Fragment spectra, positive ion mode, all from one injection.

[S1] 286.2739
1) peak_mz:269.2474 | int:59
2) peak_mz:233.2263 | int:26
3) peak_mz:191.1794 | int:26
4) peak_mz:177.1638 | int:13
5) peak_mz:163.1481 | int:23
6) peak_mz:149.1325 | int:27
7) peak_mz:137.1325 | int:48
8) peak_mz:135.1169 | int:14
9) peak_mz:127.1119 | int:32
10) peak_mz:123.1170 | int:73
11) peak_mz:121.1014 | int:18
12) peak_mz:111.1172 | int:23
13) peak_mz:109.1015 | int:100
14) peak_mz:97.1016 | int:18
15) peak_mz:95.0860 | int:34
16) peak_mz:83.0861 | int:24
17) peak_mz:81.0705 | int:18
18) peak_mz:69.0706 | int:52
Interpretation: Ion C17H36NO2+, likely [M+NH4]+ of C17H32O2; structure open. tR 340 s.
Fragment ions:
  69.0706 C5H9+
  81.0705 C6H9+
  83.0861 C6H11+
  95.0860 C7H11+
  97.1016 C7H13+
  109.1015 C8H13+
  111.1172 C8H15+
  123.1170 C9H15+
  127.1119 C8H15O+
  135.1169 C10H15+
  137.1325 C10H17+
  149.1325 C11H17+
  191.1794 C14H23+ (C3H13NO2 lost)
  233.2263 C17H29+ (2 H2O + NH3 lost)
  269.2474 C17H33O2+ (NH3 lost)

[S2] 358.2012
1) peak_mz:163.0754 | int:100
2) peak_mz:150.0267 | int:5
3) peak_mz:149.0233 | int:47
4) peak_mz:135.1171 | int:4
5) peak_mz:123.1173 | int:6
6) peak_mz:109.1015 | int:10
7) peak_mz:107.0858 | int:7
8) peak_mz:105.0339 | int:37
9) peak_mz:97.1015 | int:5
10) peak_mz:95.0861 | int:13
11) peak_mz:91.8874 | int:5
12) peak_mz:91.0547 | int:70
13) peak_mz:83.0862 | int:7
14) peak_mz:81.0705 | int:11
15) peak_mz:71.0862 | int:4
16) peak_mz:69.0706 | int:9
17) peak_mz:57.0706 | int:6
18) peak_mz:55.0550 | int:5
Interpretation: Tentative composition C21H28NO4+. tR 344 s.
Fragment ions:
  55.0550 C4H7+
  57.0706 C4H9+
  69.0706 C5H9+
  71.0862 C5H11+
  81.0705 C6H9+
  83.0862 C6H11+
  91.0547 C7H7+
  95.0861 C7H11+
  97.1015 C7H13+
  105.0339 C7H5O+
  107.0858 C8H11+
  109.1015 C8H13+
  123.1173 C9H15+
  135.1171 C10H15+
  149.0233 C8H5O3+
  163.0754 C10H11O2+

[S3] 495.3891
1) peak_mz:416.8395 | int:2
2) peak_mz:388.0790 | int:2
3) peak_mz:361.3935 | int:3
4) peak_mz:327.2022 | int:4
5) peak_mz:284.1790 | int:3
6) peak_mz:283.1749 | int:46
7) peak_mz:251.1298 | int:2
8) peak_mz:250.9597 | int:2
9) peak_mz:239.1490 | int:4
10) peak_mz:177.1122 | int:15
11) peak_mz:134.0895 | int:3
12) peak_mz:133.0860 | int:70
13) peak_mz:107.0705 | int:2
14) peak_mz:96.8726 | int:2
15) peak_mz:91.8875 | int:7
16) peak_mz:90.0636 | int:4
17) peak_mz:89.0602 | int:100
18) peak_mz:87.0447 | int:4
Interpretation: Ion C26H55O8+, likely [M+H]+ of C26H54O8; structure open. tR 356 s.
Structure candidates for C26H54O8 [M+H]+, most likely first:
  Dodecylheptaglycol, CCCCCCCCCCCCOCCOCCOCCOCCOCCOCCOCCO (0.45)
  CCCCCCCC(CCCC)OCCOCCOCCOCCOCCOCCOCCO (0.04)
  CCCCCCCCCCC(C)OCCOCCOCCOCCOCCOCCOCCO (in silico) (0.03)
  none of these (0.48)
Fragment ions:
  87.0447 C4H7O2+
  89.0602 C4H9O2+
  133.0860 C6H13O3+
  177.1122 C8H17O4+
  239.1490 C10H23O6+
  327.2022 C14H31O8+

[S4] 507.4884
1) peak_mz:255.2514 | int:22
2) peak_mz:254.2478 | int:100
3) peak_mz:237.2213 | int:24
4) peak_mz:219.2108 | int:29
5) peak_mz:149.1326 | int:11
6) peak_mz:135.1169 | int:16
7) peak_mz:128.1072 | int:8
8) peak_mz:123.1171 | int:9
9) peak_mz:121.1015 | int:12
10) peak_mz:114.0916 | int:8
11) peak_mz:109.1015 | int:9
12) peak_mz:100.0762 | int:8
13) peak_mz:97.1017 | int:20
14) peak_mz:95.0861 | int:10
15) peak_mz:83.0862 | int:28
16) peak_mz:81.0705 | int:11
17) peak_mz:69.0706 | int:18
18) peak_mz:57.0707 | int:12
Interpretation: Composition C32H63N2O2+; not identified further. tR 361 s.
Fragment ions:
  57.0707 C4H9+
  69.0706 C5H9+
  81.0705 C6H9+
  83.0862 C6H11+
  95.0861 C7H11+
  97.1017 C7H13+
  100.0762 C5H10NO+
  109.1015 C8H13+
  114.0916 C6H12NO+
  123.1171 C9H15+
  128.1072 C7H14NO+
  135.1169 C10H15+
  149.1326 C11H17+
  219.2108 C16H27+
  237.2213 C16H29O+
  254.2478 C16H32NO+

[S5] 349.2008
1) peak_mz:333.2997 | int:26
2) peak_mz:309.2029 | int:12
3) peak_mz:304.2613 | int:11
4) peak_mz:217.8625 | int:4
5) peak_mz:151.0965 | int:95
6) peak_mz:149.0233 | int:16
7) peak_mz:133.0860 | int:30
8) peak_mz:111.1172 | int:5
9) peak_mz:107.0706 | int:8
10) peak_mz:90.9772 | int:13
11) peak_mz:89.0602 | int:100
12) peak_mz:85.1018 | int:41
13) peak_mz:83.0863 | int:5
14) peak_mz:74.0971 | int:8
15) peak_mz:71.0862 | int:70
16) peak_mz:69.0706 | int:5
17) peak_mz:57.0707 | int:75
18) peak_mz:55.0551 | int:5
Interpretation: Ion C20H29O5+, likely [M+H]+ of C20H28O5; structure open. tR 366 s.
Fragment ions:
  55.0551 C4H7+
  57.0707 C4H9+
  69.0706 C5H9+
  71.0862 C5H11+
  83.0863 C6H11+
  85.1018 C6H13+
  107.0706 C4H11O3+
  111.1172 C8H15+
  149.0233 C8H5O3+
  151.0965 C6H15O4+

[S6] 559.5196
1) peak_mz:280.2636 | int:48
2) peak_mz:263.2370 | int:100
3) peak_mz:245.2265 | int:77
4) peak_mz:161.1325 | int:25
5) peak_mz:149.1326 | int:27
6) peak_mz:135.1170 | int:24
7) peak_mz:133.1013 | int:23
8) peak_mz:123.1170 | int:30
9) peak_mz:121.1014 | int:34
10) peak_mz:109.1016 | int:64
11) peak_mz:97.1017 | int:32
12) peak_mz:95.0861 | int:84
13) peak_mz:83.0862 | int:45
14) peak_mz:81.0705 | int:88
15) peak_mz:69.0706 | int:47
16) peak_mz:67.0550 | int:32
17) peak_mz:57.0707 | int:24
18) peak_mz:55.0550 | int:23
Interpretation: Composition C36H67N2O2+; not identified further. tR 373 s.
Fragment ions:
  55.0550 C4H7+
  57.0707 C4H9+
  67.0550 C5H7+
  69.0706 C5H9+
  81.0705 C6H9+
  83.0862 C6H11+
  95.0861 C7H11+
  97.1017 C7H13+
  109.1016 C8H13+
  123.1170 C9H15+
  133.1013 C10H13+
  135.1170 C10H15+
  149.1326 C11H17+
  161.1325 C12H17+
  245.2265 C18H29+
  263.2370 C18H31O+
  280.2636 C18H34NO+

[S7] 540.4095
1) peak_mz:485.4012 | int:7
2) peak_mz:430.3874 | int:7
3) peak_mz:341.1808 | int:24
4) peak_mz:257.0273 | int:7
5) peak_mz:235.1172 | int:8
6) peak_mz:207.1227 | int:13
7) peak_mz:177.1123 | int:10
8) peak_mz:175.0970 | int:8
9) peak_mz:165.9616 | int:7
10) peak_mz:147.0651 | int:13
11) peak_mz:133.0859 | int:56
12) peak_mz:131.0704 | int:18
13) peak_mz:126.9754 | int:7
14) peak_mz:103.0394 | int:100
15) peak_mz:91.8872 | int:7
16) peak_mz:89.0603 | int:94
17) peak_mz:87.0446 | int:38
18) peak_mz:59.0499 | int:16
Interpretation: Ion C27H58NO9+, likely [M+NH4]+ of C27H54O9; structure open. Likely class: Carboxylic acids and derivatives. tR 375 s.
Structure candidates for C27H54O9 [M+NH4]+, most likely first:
  CCCCCCCCCCCCCOCCOCCOCCOCCOCCOCCOCC(=O)O (0.13)
  none of these (0.87)
Fragment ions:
  59.0499 C3H7O+
  87.0446 C4H7O2+
  89.0603 C4H9O2+
  103.0394 C4H7O3+
  131.0704 C6H11O3+
  133.0859 C6H13O3+
  147.0651 C6H11O4+
  175.0970 C8H15O4+
  177.1123 C8H17O4+
  207.1227 C9H19O5+
  341.1808 C14H29O9+

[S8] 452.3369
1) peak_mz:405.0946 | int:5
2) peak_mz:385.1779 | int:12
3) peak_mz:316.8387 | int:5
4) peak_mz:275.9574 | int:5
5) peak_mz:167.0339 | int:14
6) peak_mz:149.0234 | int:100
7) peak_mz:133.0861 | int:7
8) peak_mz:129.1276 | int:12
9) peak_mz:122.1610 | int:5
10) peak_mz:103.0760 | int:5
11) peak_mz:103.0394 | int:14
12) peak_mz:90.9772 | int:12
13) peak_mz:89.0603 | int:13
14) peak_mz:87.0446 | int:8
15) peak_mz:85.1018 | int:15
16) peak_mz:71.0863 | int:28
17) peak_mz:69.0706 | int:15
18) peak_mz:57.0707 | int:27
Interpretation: Ion C26H46NO5+, likely [M+NH4]+ of C26H42O5; structure open. tR 382 s.
Fragment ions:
  57.0707 C4H9+
  69.0706 C5H9+
  71.0863 C5H11+
  85.1018 C6H13+
  87.0446 C4H7O2+
  103.0394 C4H7O3+
  103.0760 C5H11O2+
  129.1276 C8H17O+
  149.0234 C8H5O3+
  167.0339 C8H7O4+

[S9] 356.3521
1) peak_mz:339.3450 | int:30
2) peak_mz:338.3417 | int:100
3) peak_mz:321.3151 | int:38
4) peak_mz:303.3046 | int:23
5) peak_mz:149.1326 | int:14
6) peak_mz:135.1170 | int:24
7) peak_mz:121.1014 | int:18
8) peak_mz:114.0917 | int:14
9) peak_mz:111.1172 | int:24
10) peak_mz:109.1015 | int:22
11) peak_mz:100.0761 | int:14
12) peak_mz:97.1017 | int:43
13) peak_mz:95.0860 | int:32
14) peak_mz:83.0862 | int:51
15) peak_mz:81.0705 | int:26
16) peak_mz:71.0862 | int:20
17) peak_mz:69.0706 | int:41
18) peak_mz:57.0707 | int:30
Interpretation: Ion C22H46NO2+, likely [M+H]+ of C22H45NO2; structure open. tR 389 s.
Fragment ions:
  57.0707 C4H9+
  69.0706 C5H9+
  71.0862 C5H11+
  81.0705 C6H9+
  83.0862 C6H11+
  95.0860 C7H11+
  97.1017 C7H13+
  100.0761 C5H10NO+
  109.1015 C8H13+
  111.1172 C8H15+
  114.0917 C6H12NO+
  135.1170 C10H15+
  149.1326 C11H17+
  303.3046 C22H39+ (2 H2O + NH3 lost)
  338.3417 C22H44NO+ (H2O lost)

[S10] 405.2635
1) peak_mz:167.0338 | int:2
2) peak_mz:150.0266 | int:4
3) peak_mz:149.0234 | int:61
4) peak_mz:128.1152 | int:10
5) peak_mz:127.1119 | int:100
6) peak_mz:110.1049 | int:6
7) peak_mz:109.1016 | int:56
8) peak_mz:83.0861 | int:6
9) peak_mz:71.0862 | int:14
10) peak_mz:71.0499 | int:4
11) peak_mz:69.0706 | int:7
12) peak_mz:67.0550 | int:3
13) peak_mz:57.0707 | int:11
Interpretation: Ion C24H37O5+, likely [M+H]+ of C24H36O5; structure open. Likely class: Benzene and substituted derivatives. tR 391 s.
Fragment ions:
  57.0707 C4H9+
  69.0706 C5H9+
  71.0862 C5H11+
  83.0861 C6H11+
  109.1016 C8H13+
  127.1119 C8H15O+
  149.0234 C8H5O3+

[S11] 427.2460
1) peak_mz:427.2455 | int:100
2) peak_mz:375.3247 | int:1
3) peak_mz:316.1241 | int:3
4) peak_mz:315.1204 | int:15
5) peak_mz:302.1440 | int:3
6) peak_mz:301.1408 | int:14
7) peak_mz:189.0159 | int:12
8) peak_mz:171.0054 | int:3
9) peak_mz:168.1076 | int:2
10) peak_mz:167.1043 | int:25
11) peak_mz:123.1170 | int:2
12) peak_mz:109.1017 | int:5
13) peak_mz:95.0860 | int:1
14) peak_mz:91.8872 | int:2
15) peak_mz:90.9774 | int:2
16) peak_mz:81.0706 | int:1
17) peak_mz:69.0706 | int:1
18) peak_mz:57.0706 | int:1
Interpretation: Ion C24H36NaO5+, likely [M+Na]+ of C24H36O5; structure open. tR 391 s.
Structure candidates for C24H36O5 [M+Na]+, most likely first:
  CCCCC(CC)COC(=O)c1ccccc1C(=O)OCC(CC)CCC(C)=O (in silico) (0.08)
  2-O-octanoyl 1-O-octyl benzene-1,2-dicarboxylate, CCCCCCCCOC(=O)c1ccccc1C(=O)OC(=O)CCCCCCC (0.05)
  none of these (0.87)
Fragment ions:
  57.0706 C4H9+
  69.0706 C5H9+
  81.0706 C6H9+
  95.0860 C7H11+
  109.1017 C8H13+
  123.1170 C9H15+
  167.1043 C8H16NaO2+
  189.0159 C8H6NaO4+
  315.1204 C16H20NaO5+
  427.2455 C24H36NaO5+ precursor

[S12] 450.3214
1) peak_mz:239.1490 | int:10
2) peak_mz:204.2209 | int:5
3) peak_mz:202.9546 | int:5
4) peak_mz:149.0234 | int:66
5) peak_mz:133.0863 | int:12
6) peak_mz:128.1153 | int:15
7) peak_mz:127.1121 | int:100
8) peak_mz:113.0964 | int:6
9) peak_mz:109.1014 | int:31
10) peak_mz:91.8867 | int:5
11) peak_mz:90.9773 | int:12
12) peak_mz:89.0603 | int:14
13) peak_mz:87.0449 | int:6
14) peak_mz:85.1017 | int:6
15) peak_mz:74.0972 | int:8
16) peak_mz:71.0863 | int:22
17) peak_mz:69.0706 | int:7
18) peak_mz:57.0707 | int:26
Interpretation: Composition C26H44NO5+; not identified further. tR 392 s.
Fragment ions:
  57.0707 C4H9+
  69.0706 C5H9+
  71.0863 C5H11+
  85.1017 C6H13+
  87.0449 C4H7O2+
  109.1014 C8H13+
  113.0964 C7H13O+
  127.1121 C8H15O+
  149.0234 C8H5O3+

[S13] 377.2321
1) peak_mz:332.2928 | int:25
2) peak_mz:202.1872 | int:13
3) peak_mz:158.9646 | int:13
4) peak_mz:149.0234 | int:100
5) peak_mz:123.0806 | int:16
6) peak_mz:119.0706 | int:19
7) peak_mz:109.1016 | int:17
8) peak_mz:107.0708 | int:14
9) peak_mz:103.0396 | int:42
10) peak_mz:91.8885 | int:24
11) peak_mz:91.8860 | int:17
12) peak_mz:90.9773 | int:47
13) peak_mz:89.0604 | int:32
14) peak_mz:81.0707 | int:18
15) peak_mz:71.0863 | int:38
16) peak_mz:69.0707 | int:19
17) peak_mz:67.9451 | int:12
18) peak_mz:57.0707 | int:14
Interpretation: Composition C22H33O5+; not identified further. tR 392 s.
Fragment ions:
  57.0707 C4H9+
  69.0707 C5H9+
  71.0863 C5H11+
  81.0707 C6H9+
  103.0396 C4H7O3+
  107.0708 C4H11O3+
  109.1016 C8H13+
  119.0706 C5H11O3+
  123.0806 C8H11O+
  149.0234 C8H5O3+

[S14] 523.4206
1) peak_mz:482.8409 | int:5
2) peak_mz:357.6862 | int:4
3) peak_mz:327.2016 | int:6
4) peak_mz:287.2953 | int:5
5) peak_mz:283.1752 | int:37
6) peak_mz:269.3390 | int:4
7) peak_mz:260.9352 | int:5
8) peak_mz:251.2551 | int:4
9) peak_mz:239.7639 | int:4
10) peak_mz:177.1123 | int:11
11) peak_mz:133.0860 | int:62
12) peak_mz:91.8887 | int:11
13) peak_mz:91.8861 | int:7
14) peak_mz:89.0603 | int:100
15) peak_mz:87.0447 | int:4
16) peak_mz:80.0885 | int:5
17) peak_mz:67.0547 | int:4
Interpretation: Ion C28H59O8+, likely [M+H]+ of C28H58O8; structure open. tR 394 s.
Structure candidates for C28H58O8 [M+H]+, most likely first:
  CCCCCCCCCCCCCCOCCOCCOCCOCCOCCOCCOCCO (0.40)
  CCCCCCCCCCCCC(C)OCCOCCOCCOCCOCCOCCOCCO (in silico) (0.04)
  none of these (0.56)
Fragment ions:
  283.1752 C12H27O7+
  287.2953 C18H39O2+
  327.2016 C14H31O8+

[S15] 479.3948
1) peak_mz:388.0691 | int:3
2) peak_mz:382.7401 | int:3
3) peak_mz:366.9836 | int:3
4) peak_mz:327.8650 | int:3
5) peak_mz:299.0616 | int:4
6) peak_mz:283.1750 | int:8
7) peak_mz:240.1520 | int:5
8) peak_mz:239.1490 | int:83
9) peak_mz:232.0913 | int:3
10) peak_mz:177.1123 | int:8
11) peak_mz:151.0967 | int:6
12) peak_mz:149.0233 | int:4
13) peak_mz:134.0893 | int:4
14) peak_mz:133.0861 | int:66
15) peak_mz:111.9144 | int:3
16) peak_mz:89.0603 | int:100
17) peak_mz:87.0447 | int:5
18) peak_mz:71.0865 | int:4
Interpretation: Ion C26H55O7+, likely [M+H]+ of C26H54O7; structure open. Likely class: Organooxygen compounds. tR 396 s.
Structure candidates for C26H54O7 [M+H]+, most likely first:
  3,6,9,12,15,18-Hexaoxadotriacontan-1-ol, CCCCCCCCCCCCCCOCCOCCOCCOCCOCCOCCO (0.29)
  CCCCCCCCCCCCC(C)OCCOCCOCCOCCOCCOCCO (in silico) (0.05)
  none of these (0.66)
Fragment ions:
  87.0447 C4H7O2+
  151.0967 C6H15O4+
  239.1490 C10H23O6+

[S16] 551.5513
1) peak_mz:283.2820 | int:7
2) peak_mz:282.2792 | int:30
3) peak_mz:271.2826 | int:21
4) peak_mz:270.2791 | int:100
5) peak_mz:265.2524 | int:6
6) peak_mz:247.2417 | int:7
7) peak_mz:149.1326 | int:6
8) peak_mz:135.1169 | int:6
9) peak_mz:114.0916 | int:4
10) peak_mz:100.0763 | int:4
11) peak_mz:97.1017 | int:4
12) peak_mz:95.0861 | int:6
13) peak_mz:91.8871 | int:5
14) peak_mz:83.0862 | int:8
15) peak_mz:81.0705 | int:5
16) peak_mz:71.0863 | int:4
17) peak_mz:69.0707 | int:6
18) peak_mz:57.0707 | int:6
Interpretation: Composition C35H71N2O2+; not identified further. tR 402 s.
Fragment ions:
  57.0707 C4H9+
  69.0707 C5H9+
  71.0863 C5H11+
  81.0705 C6H9+
  83.0862 C6H11+
  95.0861 C7H11+
  135.1169 C10H15+
  149.1326 C11H17+
  265.2524 C18H33O+
  270.2791 C17H36NO+
  282.2792 C18H36NO+

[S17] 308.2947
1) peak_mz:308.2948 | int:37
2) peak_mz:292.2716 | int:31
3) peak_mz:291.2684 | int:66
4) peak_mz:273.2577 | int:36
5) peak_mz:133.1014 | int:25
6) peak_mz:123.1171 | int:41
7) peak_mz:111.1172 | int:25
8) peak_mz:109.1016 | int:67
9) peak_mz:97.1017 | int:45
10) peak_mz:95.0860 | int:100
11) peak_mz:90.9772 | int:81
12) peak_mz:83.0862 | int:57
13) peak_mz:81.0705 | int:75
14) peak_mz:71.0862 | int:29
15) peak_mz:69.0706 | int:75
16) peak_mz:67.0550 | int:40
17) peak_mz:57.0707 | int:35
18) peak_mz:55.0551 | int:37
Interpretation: Composition C20H38NO+; not identified further. tR 405 s.
Fragment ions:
  55.0551 C4H7+
  57.0707 C4H9+
  67.0550 C5H7+
  69.0706 C5H9+
  71.0862 C5H11+
  81.0705 C6H9+
  83.0862 C6H11+
  95.0860 C7H11+
  97.1017 C7H13+
  109.1016 C8H13+
  111.1172 C8H15+
  123.1171 C9H15+
  133.1014 C10H13+
  273.2577 C20H33+ (H2O + NH3 lost)
  291.2684 C20H35O+ (NH3 lost)
  308.2948 C20H38NO+ precursor

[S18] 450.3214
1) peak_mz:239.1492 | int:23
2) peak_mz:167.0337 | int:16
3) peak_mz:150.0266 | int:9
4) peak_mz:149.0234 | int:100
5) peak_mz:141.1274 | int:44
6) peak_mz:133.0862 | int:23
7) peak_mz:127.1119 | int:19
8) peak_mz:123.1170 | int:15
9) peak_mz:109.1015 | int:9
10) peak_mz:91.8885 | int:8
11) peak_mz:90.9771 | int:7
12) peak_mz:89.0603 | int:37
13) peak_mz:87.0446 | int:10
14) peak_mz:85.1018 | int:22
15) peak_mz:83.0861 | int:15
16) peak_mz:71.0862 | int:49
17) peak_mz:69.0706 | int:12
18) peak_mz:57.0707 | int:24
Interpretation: Composition C26H44NO5+; not identified further. Likely class: Benzene and substituted derivatives. tR 413 s.
Fragment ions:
  57.0707 C4H9+
  69.0706 C5H9+
  71.0862 C5H11+
  83.0861 C6H11+
  85.1018 C6H13+
  87.0446 C4H7O2+
  109.1015 C8H13+
  123.1170 C9H15+
  127.1119 C8H15O+
  141.1274 C9H17O+
  149.0234 C8H5O3+
  167.0337 C8H7O4+

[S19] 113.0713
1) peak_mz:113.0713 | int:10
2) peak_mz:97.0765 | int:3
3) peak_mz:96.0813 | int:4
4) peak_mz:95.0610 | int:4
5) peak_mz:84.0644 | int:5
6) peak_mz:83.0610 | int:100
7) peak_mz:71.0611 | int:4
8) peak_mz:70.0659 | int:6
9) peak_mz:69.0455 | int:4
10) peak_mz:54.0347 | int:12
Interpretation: Composition C5H9N2O+; not identified further. tR 455 s.
Structure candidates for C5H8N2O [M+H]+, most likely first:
  2H-pyrimidin-1-ylmethanol, OCN1C=CC=NC1 (0.24)
  N#CCCN1COC1 (in silico) (0.03)
  none of these (0.73)
Fragment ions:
  54.0347 C3H4N+ (C2H5NO lost)
  70.0659 C4H8N+ (HNCO lost)
  83.0610 C4H7N2+ (CH2O lost)
  113.0713 C5H9N2O+ precursor

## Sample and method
MS platform: Q Exactive
Study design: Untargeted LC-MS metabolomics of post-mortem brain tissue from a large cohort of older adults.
Run type: blank
Study: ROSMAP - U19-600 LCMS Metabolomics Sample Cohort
Tags: brain
Accession: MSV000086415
